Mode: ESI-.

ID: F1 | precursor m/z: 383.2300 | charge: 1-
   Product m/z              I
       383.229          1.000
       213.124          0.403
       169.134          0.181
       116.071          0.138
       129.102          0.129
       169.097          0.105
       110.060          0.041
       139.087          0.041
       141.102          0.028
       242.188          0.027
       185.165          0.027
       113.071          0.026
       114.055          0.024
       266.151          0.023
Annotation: The ion is C18H31N4O5-. (p = 0.99). Observed at 200 s. Collision energy 40.
Fragment ions: m/z 383.229 C18H31N4O5- (precursor); m/z 242.188 C17H24N-; m/z 213.124 C10H17N2O3-; m/z 185.165 C10H21N2O-; m/z 169.134 C9H17N2O-; m/z 169.097 C8H13N2O2-; m/z 141.102 C7H13N2O-; m/z 139.087 C7H11N2O-; m/z 129.102 C6H13N2O-; m/z 116.071 C5H10NO2-; m/z 114.055 C5H8NO2-; m/z 113.071 C5H9N2O-; m/z 110.060 C6H8NO-

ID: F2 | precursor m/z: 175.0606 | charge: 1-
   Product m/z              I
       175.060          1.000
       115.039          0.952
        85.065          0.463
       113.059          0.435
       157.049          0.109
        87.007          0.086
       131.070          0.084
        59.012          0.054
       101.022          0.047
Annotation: Putatively 2-Isopropylmalic acid (C7H12O5, [M-H]-): CC(C)C(O)(CC(=O)O)C(=O)O. Observed at 198 s. Collision energy 40.
Fragment ions: m/z 175.060 C7H11O5- (precursor); m/z 157.049 C7H9O4- (H2O lost); m/z 131.070 C6H11O3- (CO2 lost); m/z 115.039 C5H7O3- from *C(O)(C(=O)O)C(C)C; m/z 113.059 C6H9O2- (CH2O3 lost); m/z 85.065 C5H9O- (C2H2O4 lost); m/z 59.012 C2H3O2- acetate or sugar cross-ring ion

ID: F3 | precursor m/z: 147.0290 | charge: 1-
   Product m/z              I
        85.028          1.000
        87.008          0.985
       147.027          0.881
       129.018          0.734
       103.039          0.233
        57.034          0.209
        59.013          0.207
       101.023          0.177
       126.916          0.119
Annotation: Neutral formula C5H8O5 ([M-H]-); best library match Citramalic acid, SMILES CC(O)(CC(=O)O)C(=O)O. Observed at 199 s. Collision energy 40.
Fragment ions: m/z 147.027 C5H7O5- (precursor); m/z 129.018 C5H5O4- (H2O lost); m/z 103.039 C4H7O3- (CO2 lost); m/z 101.023 C4H5O3- (CH2O2 lost); m/z 87.008 C3H3O3- (C2H4O2 lost); m/z 85.028 C4H5O2- (CH2O3 lost); m/z 59.013 C2H3O2- acetate or sugar cross-ring ion; m/z 57.034 C3H5O- (C2H2O4 lost)

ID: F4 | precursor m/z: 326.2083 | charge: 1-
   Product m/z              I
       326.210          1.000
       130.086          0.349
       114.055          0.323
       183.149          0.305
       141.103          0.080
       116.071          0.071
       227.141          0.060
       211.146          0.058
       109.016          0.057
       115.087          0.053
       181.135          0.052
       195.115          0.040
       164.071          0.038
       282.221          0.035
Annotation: Unassigned. Observed at 198 s. Collision energy 40.

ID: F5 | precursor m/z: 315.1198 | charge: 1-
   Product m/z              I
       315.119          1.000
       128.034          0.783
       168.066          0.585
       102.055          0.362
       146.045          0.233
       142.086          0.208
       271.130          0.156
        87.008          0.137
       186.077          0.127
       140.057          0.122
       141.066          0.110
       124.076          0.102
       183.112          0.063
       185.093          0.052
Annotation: The ion is C13H19N2O7-. (p = 1.00). Observed at 200 s. Collision energy 40.
Fragment ions: m/z 315.119 C13H19N2O7- (precursor); m/z 271.130 C12H19N2O5- (CO2 lost); m/z 186.077 C8H12NO4-; m/z 185.093 C8H13N2O3-; m/z 183.112 C9H15N2O2-; m/z 168.066 C8H10NO3-; m/z 146.045 C5H8NO4-; m/z 142.086 C7H12NO2-; m/z 141.066 C6H9N2O2-; m/z 128.034 C5H6NO3-; m/z 124.076 C7H10NO-; m/z 102.055 C4H8NO2-; m/z 87.008 C3H3O3-

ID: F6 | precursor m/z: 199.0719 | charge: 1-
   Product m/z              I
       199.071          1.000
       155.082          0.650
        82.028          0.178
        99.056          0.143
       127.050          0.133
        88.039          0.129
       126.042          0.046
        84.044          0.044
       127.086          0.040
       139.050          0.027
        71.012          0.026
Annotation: The ion is C8H11N2O4-. (p = 1.00). Observed at 199 s. Collision energy 40.
Fragment ions: m/z 199.071 C8H11N2O4- (precursor); m/z 155.082 C7H11N2O2- (CO2 lost); m/z 139.050 C6H7N2O2- (C2H4O2 lost); m/z 127.086 C6H11N2O- (C2O3 lost); m/z 127.050 C5H7N2O2- (C3H4O2 lost); m/z 99.056 C4H7N2O-; m/z 88.039 C3H6NO2-; m/z 84.044 C4H6NO-; m/z 82.028 C4H4NO-; m/z 71.012 C3H3O2-

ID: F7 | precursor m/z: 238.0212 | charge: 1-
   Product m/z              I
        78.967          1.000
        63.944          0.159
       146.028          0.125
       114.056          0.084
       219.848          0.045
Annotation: C7H12NO4S2-; most likely C7H13NO4S2 as [M-H]-. No structure assigned. (p = 0.98). Observed at 200 s. Collision energy 40.
Candidates for C7H13NO4S2 [M-H]-, with the chance of each: CSSCC(NC(=O)C(C)O)C(=O)O (in silico) 8%; CSSCC(NC(C)C(=O)O)C(=O)O (in silico) 7%; none of these 85%
Fragment ions: m/z 146.028 C5H8NO2S- (C2H4O2S lost); m/z 114.056 C5H8NO2-; m/z 78.967 CH3S2-

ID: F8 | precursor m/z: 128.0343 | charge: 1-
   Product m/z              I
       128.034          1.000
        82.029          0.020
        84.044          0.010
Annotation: The ion is C5H6NO3-. Class: Carboxylic acids and derivatives. Possibly formed in the source. (p = 1.00). Observed at 198 s. Collision energy 40.
Fragment ions: m/z 128.034 C5H6NO3- (precursor); m/z 84.044 C4H6NO- (CO2 lost); m/z 82.029 C4H4NO- (CH2O2 lost)

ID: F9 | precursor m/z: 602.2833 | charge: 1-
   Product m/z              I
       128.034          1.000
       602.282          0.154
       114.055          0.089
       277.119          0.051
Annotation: C29H40N5O9-; most likely C29H41N5O9 as [M-H]-. No structure assigned. (p = 0.99). Observed at 198 s. Collision energy 40.
Candidates for C29H41N5O9 [M-H]-, with the chance of each: beta-casochemotide-1, CC(C)C(NC(=O)C1CCCN1C(=O)C(N)Cc1ccc(O)cc1)C(=O)NC(CCC(=O)O)C(=O)N1CCCC1C(=O)O 30%; none of these 70%
Fragment ions: m/z 602.282 C29H40N5O9- (precursor); m/z 128.034 C5H6NO3-; m/z 114.055 C5H8NO2-

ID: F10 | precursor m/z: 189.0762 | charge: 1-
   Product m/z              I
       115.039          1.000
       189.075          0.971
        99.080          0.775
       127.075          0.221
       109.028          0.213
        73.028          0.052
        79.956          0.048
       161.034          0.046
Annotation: The ion is C8H13O5-. (p = 1.00). Observed at 198 s. Collision energy 40.
Fragment ions: m/z 189.075 C8H13O5- (precursor); m/z 127.075 C7H11O2- (CH2O3 lost); m/z 115.039 C5H7O3- (C3H6O2 lost); m/z 109.028 C6H5O2- (C2H8O3 lost); m/z 99.080 C6H11O- (C2H2O4 lost); m/z 73.028 C3H5O2-

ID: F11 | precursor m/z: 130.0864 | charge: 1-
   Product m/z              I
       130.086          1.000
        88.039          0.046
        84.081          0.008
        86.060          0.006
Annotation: The ion is C6H12NO2-. Class: Carboxylic acids and derivatives. Possibly formed in the source. (p = 1.00). Observed at 199 s. Collision energy 40.
Fragment ions: m/z 130.086 C6H12NO2- (precursor); m/z 88.039 C3H6NO2- (C3H6 lost); m/z 86.060 C4H8NO- (C2H4O lost); m/z 84.081 C5H10N- (CH2O2 lost)

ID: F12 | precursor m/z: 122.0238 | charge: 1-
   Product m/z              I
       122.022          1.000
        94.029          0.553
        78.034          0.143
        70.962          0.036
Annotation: C6H4NO2-; most likely C6H5NO2 as [M-H]-. No structure assigned. (p = 0.93). Observed at 200 s. Collision energy 40.
Fragment ions: m/z 122.022 C6H4NO2- (precursor); m/z 94.029 C5H4NO- (CO lost); m/z 78.034 C5H4N- (CO2 lost)

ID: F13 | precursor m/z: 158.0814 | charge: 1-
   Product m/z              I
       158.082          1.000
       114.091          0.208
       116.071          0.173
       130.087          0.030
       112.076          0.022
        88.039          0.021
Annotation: The ion is C7H12NO3-. (p = 1.00). Observed at 199 s. Collision energy 40.
Fragment ions: m/z 158.082 C7H12NO3- (precursor); m/z 130.087 C6H12NO2- (CO lost); m/z 116.071 C5H10NO2- (C2H2O lost); m/z 114.091 C6H12NO- (CO2 lost); m/z 112.076 C6H10NO- (CH2O2 lost); m/z 88.039 C3H6NO2- (C4H6O lost)

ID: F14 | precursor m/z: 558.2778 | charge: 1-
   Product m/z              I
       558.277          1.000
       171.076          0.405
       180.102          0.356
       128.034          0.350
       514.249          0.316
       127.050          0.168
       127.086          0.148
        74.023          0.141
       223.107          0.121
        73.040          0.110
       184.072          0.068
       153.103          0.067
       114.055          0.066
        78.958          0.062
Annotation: The ion is C24H40N5O10-. (p = 0.93). Observed at 200 s. Collision energy 40.
Fragment ions: m/z 558.277 C24H40N5O10- (precursor); m/z 514.249 C22H36N5O9- (C2H4O lost); m/z 223.107 C11H15N2O3-; m/z 184.072 C7H10N3O3-; m/z 180.102 C10H14NO2-; m/z 171.076 C7H11N2O3-; m/z 153.103 C8H13N2O-; m/z 128.034 C5H6NO3-; m/z 127.086 C6H11N2O-; m/z 127.050 C5H7N2O2-; m/z 114.055 C5H8NO2-; m/z 74.023 C2H4NO2-; m/z 73.040 C2H5N2O-

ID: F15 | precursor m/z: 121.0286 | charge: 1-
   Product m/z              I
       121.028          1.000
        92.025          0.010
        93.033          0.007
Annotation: C7H5O2-; most likely C7H6O2 as [M-H]-. No structure assigned. (p = 1.00). Observed at 199 s. Collision energy 40.
Candidates for C7H6O2 [M-H]-, with the chance of each: 4-hydroxybenzaldehyde, O=Cc1ccc(O)cc1 30%; 3-Hydroxybenzaldehyde, O=Cc1cccc(O)c1 21%; 3-(hydroxymethylidene)cyclopenta-1,4-diene-1-carbaldehyde, O=CC1=CC(=CO)C=C1 18%; none of these 31%
Fragment ions: m/z 121.028 C7H5O2- (precursor); m/z 93.033 C6H5O- (CO lost)

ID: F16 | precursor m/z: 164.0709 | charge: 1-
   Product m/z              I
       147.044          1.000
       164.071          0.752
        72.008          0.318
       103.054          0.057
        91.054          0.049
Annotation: The ion is C9H10NO2-. Class: Carboxylic acids and derivatives. Possibly formed in the source. (p = 1.00). Observed at 201 s. Collision energy 40.
Fragment ions: m/z 164.071 C9H10NO2- (precursor); m/z 147.044 C9H7O2- (NH3 lost); m/z 103.054 C8H7- (CH3NO2 lost); m/z 91.054 C7H7- (C2H3NO2 lost); m/z 72.008 C2H2NO2- (C7H8 lost)

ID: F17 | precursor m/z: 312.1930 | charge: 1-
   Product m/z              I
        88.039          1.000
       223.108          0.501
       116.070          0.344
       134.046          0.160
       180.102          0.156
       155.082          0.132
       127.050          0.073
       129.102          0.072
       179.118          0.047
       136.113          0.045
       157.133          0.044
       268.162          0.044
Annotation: The ion is C15H26N3O4-. This ion alone may not settle the call. (p = 0.96). Observed at 198 s. Collision energy 40.
Fragment ions: m/z 223.108 C11H15N2O3- (C4H11NO lost); m/z 180.102 C10H14NO2-; m/z 179.118 C10H15N2O-; m/z 157.133 C8H17N2O-; m/z 155.082 C7H11N2O2-; m/z 136.113 C9H14N-; m/z 134.046 C4H8NO4-; m/z 129.102 C6H13N2O-; m/z 127.050 C5H7N2O2-; m/z 116.070 C5H10NO2-; m/z 88.039 C3H6NO2-

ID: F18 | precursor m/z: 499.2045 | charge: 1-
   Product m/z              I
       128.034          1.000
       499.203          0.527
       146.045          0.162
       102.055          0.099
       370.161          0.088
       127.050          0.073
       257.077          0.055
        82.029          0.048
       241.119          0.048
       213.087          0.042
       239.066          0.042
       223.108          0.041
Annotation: The ion is C21H31N4O10-. (p = 0.95). Observed at 200 s. Collision energy 40.
Fragment ions: m/z 499.203 C21H31N4O10- (precursor); m/z 241.119 C11H17N2O4-; m/z 239.066 C10H11N2O5-; m/z 223.108 C11H15N2O3-; m/z 213.087 C9H13N2O4-; m/z 146.045 C5H8NO4-; m/z 128.034 C5H6NO3-; m/z 127.050 C5H7N2O2-; m/z 102.055 C4H8NO2-; m/z 82.029 C4H4NO-

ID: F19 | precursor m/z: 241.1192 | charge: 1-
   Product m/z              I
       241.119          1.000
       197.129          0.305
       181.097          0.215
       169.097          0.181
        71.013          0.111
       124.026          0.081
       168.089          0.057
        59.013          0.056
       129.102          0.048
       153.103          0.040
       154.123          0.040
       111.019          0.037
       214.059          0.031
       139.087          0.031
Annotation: The ion is C11H17N2O4-. Possibly formed in the source. (p = 1.00). Observed at 198 s. Collision energy 40.
Fragment ions: m/z 241.119 C11H17N2O4- (precursor); m/z 197.129 C10H17N2O2- (CO2 lost); m/z 181.097 C9H13N2O2- (C2H4O2 lost); m/z 169.097 C8H13N2O2- (C3H4O2 lost); m/z 154.123 C9H16NO- (C2HNO3 lost); m/z 153.103 C8H13N2O- (C3H4O3 lost); m/z 139.087 C7H11N2O-; m/z 129.102 C6H13N2O-; m/z 111.019 C4H3N2O2-; m/z 71.013 C3H3O2-; m/z 59.013 C2H3O2-

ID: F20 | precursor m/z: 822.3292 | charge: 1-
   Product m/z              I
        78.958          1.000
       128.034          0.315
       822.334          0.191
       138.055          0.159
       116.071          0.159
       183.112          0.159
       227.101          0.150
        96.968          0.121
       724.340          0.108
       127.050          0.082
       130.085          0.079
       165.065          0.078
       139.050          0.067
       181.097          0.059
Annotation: No annotation. Observed at 198 s. Collision energy 40.

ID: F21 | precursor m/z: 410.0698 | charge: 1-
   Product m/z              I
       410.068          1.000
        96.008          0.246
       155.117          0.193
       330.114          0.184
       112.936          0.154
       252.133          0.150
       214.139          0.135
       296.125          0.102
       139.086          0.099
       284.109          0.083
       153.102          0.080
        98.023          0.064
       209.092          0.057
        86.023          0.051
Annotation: Unknown. Observed at 201 s. Collision energy 40.

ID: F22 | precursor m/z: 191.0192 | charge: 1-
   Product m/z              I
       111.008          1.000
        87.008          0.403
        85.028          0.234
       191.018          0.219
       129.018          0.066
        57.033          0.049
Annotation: [M-H]- of Citric acid (C6H8O7); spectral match. O=C(O)CC(O)(CC(=O)O)C(=O)O. Observed at 199 s. Collision energy 40.
Fragment ions: m/z 191.018 C6H7O7- (precursor); m/z 129.018 C5H5O4- (CH2O3 lost); m/z 111.008 C5H3O3- (CH4O4 lost); m/z 87.008 C3H3O3-; m/z 85.028 C4H5O2-; m/z 57.033 C3H5O-

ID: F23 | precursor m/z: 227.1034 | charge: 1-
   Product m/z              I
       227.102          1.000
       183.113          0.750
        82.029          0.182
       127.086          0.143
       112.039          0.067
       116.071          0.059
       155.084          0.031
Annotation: The ion is C10H15N2O4-. Possibly formed in the source. (p = 1.00). Observed at 200 s. Collision energy 40.
Fragment ions: m/z 227.102 C10H15N2O4- (precursor); m/z 183.113 C9H15N2O2- (CO2 lost); m/z 127.086 C6H11N2O-; m/z 116.071 C5H10NO2-; m/z 112.039 C5H6NO2-; m/z 82.029 C4H4NO-

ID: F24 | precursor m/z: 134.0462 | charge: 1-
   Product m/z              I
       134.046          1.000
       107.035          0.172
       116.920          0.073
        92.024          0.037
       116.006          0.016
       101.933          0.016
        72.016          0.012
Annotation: The ion is C4H8NO4-. Possibly formed in the source. (p = 0.97). Observed at 198 s. Collision energy 40.
Fragment ions: m/z 134.046 C4H8NO4- (precursor); m/z 107.035 C3H7O4- (HCN lost)

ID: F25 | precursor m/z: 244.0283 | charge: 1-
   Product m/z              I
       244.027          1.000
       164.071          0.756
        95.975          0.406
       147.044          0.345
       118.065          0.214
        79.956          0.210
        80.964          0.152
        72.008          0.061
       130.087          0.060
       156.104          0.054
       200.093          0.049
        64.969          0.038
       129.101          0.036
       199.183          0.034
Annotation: The ion is C9H10NO5S-. (p = 1.00). Observed at 197 s. Collision energy 40.
Fragment ions: m/z 244.027 C9H10NO5S- (precursor); m/z 164.071 C9H10NO2- (SO3 lost); m/z 147.044 C9H7O2- (H3NO3S lost); m/z 118.065 C8H8N-; m/z 80.964 HO3S-; m/z 72.008 C2H2NO2-; m/z 64.969 HO2S-

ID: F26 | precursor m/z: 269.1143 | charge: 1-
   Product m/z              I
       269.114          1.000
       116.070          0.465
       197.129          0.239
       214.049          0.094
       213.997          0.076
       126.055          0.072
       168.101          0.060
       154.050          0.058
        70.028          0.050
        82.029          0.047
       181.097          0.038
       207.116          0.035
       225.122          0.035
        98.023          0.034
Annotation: The ion is C12H17N2O5-. (p = 0.96). Observed at 200 s. Collision energy 40.
Fragment ions: m/z 269.114 C12H17N2O5- (precursor); m/z 225.122 C11H17N2O3- (CO2 lost); m/z 197.129 C10H17N2O2- (C2O3 lost); m/z 181.097 C9H13N2O2- (C3H4O3 lost); m/z 168.101 C9H14NO2-; m/z 154.050 C7H8NO3-; m/z 126.055 C6H8NO2-; m/z 116.070 C5H10NO2-; m/z 98.023 C4H4NO2-; m/z 82.029 C4H4NO-; m/z 70.028 C3H4NO-

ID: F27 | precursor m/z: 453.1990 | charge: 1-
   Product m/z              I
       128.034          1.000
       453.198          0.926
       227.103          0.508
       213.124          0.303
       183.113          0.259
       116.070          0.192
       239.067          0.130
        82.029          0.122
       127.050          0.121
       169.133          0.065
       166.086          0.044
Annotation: C20H29N4O8-; most likely C20H30N4O8 as [M-H]-. No structure assigned. Class: Polypeptides. (p = 0.97). Observed at 198 s. Collision energy 40.
Candidates for C20H30N4O8 [M-H]-, with the chance of each: CC(C)C(NC(=O)C(CCC(=O)O)NC(=O)C1CCCN1C(=O)C1CCC(=O)N1)C(=O)O (in silico) 16%; none of these 84%
Fragment ions: m/z 453.198 C20H29N4O8- (precursor); m/z 239.067 C10H11N2O5-; m/z 227.103 C10H15N2O4-; m/z 213.124 C10H17N2O3-; m/z 183.113 C9H15N2O2-; m/z 169.133 C9H17N2O-; m/z 166.086 C9H12NO2-; m/z 128.034 C5H6NO3-; m/z 127.050 C5H7N2O2-; m/z 116.070 C5H10NO2-; m/z 82.029 C4H4NO-

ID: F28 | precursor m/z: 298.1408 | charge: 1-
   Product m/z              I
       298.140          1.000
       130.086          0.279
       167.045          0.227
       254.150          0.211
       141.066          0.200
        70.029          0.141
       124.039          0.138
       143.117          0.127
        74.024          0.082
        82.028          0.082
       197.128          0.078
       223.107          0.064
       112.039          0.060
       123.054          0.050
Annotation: C13H20N3O5-; most likely C13H21N3O5 as [M-H]-. No structure assigned. (p = 0.97). Observed at 200 s. Collision energy 40.
Fragment ions: m/z 298.140 C13H20N3O5- (precursor); m/z 254.150 C12H20N3O3- (CO2 lost); m/z 223.107 C11H15N2O3- (C2H5NO2 lost); m/z 197.128 C10H17N2O2-; m/z 167.045 C7H7N2O3-; m/z 143.117 C7H15N2O-; m/z 141.066 C6H9N2O2-; m/z 130.086 C6H12NO2-; m/z 124.039 C6H6NO2-; m/z 123.054 C6H7N2O-; m/z 112.039 C5H6NO2-; m/z 82.028 C4H4NO-; m/z 74.024 C2H4NO2-; m/z 70.029 C3H4NO-

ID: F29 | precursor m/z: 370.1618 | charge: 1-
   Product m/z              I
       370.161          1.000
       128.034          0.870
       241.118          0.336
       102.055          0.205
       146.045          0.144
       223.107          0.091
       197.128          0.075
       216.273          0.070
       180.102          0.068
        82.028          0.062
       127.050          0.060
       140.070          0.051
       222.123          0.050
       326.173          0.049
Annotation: The ion is C16H24N3O7-. (p = 1.00). Observed at 199 s. Collision energy 40.
Fragment ions: m/z 370.161 C16H24N3O7- (precursor); m/z 241.118 C11H17N2O4-; m/z 223.107 C11H15N2O3-; m/z 222.123 C11H16N3O2-; m/z 197.128 C10H17N2O2-; m/z 180.102 C10H14NO2-; m/z 146.045 C5H8NO4-; m/z 140.070 C7H10NO2-; m/z 128.034 C5H6NO3-; m/z 127.050 C5H7N2O2-; m/z 102.055 C4H8NO2-; m/z 82.028 C4H4NO-

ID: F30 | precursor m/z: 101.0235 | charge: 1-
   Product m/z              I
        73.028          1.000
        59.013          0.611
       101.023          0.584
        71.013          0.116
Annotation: The ion is C4H5O3-. Possibly formed in the source. (p = 0.91). Observed at 198 s. Collision energy 40.
Fragment ions: m/z 101.023 C4H5O3- (precursor); m/z 73.028 C3H5O2- (CO lost); m/z 71.013 C3H3O2- (CH2O lost); m/z 59.013 C2H3O2- (C2H2O lost)
